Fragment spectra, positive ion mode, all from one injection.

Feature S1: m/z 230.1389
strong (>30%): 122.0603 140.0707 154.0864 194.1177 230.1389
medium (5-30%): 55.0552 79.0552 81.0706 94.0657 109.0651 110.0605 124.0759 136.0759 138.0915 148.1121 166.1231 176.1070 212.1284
Ion formula C11H20NO4+; adduct and structure open. (p = 0.99). CE 27.5.
Peaks:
- 230.1389 precursor
- 212.1284 C11H18NO3+
- 194.1177 C11H16NO2+
- 176.1070 C11H14NO+
- 166.1231 C10H16NO+
- 154.0864 C8H12NO2+
- 148.1121 C10H14N+
- 140.0707 C7H10NO2+
- 138.0915 C8H12NO+
- 136.0759 C8H10NO+
- 124.0759 C7H10NO+
- 122.0603 C7H8NO+
- 110.0605 C6H8NO+
- 109.0651 C7H9O+
- 94.0657 C6H8N+
- 81.0706 C6H9+
- 79.0552 C6H7+
- 55.0552 C4H7+

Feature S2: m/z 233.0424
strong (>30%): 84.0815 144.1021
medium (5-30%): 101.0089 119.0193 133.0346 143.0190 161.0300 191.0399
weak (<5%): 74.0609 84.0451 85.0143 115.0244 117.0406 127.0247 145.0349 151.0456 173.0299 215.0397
Not annotated. CE 27.5.

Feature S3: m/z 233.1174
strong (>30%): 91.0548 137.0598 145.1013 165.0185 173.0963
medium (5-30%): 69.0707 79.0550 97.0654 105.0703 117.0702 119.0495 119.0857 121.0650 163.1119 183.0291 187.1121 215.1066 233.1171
Ion formula C14H17O3+; adduct and structure open. (p = 1.00). CE 27.5.
Peaks:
- 233.1171 precursor
- 215.1066 C14H15O2+
- 187.1121 C13H15O+
- 173.0963 C12H13O+
- 163.1119 C11H15O+
- 145.1013 C11H13+
- 137.0598 C8H9O2+
- 121.0650 C8H9O+
- 119.0857 C9H11+
- 119.0495 C8H7O+
- 117.0702 C9H9+
- 105.0703 C8H9+
- 97.0654 C6H9O+
- 91.0548 C7H7+
- 79.0550 C6H7+
- 69.0707 C5H9+

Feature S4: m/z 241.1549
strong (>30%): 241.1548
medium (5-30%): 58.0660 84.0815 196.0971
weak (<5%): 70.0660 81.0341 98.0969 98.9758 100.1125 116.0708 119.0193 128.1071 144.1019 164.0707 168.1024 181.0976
Ion formula C12H21N2O3+; adduct and structure open. Class: Carboxylic acids and derivatives. (p = 1.00). CE 27.5.
Chance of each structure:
- N,N-dimethyl-prolyl-proline, C[N+]1(C)CCCC1C(=O)N1CCCC1C(=O)O as [M]+, p=30%
- CN(C)CCC=CC(=O)N1CCCC1C(=O)O as [M+H]+ (in silico), p=3%
- other, p=67%
Peaks:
- 241.1548 precursor
- 196.0971 C10H14NO3+
- 168.1024 C9H14NO2+
- 164.0707 C9H10NO2+
- 144.1019 C7H14NO2+
- 128.1071 C7H14NO+
- 98.0969 C6H12N+
- 84.0815 C5H10N+
- 70.0660 C4H8N+
- 58.0660 C3H8N+

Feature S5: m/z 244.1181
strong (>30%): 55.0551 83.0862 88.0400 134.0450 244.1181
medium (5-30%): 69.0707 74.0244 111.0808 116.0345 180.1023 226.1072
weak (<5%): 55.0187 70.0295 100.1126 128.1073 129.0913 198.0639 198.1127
Ion formula C11H18NO5+; adduct and structure open. Class: Carboxylic acids and derivatives. (p = 1.00). CE 27.5.
Chance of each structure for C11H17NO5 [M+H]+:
- CCCCC=CC(=O)NC(CC(=O)O)C(=O)O (in silico), p=10%
- other, p=90%
Peaks:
- 244.1181 precursor
- 226.1072 C11H16NO4+
- 198.1127 C10H16NO3+
- 180.1023 C10H14NO2+
- 134.0450 C4H8NO4+
- 116.0345 C4H6NO3+
- 111.0808 C7H11O+
- 88.0400 C3H6NO2+
- 83.0862 C6H11+
- 74.0244 C2H4NO2+
- 70.0295 C3H4NO+
- 69.0707 C5H9+
- 55.0551 C4H7+
- 55.0187 C3H3O+

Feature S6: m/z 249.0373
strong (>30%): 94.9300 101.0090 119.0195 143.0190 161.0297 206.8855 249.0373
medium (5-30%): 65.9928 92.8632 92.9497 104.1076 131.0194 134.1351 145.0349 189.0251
Not annotated. CE 27.5.

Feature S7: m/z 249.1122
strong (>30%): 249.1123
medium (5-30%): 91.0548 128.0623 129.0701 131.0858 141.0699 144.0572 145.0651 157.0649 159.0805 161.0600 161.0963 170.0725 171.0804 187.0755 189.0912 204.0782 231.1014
Ion formula C14H17O4+; adduct and structure open. (p = 1.00). CE 27.5.
Peaks:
- 249.1123 precursor
- 231.1014 C14H15O3+
- 204.0782 C12H12O3+•
- 189.0912 C12H13O2+
- 187.0755 C12H11O2+
- 171.0804 C12H11O+
- 170.0725 C12H10O+•
- 161.0963 C11H13O+
- 161.0600 C10H9O2+
- 159.0805 C11H11O+
- 157.0649 C11H9O+
- 145.0651 C10H9O+
- 144.0572 C10H8O+•
- 141.0699 C11H9+
- 131.0858 C10H11+
- 129.0701 C10H9+
- 128.0623 C10H8+•
- 91.0548 C7H7+

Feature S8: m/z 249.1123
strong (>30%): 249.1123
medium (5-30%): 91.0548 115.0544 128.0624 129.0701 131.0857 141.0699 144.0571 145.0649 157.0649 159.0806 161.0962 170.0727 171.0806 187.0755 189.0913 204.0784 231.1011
Ion formula C14H17O4+; adduct and structure open. (p = 1.00). CE 27.5.
Peaks:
- 249.1123 precursor
- 231.1011 C14H15O3+
- 204.0784 C12H12O3+•
- 189.0913 C12H13O2+
- 187.0755 C12H11O2+
- 171.0806 C12H11O+
- 170.0727 C12H10O+•
- 161.0962 C11H13O+
- 159.0806 C11H11O+
- 157.0649 C11H9O+
- 145.0649 C10H9O+
- 144.0571 C10H8O+•
- 141.0699 C11H9+
- 131.0857 C10H11+
- 129.0701 C10H9+
- 128.0624 C10H8+•
- 115.0544 C9H7+
- 91.0548 C7H7+

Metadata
Source given for the study: Saraca dives
Instrument: Q Exactive
Project: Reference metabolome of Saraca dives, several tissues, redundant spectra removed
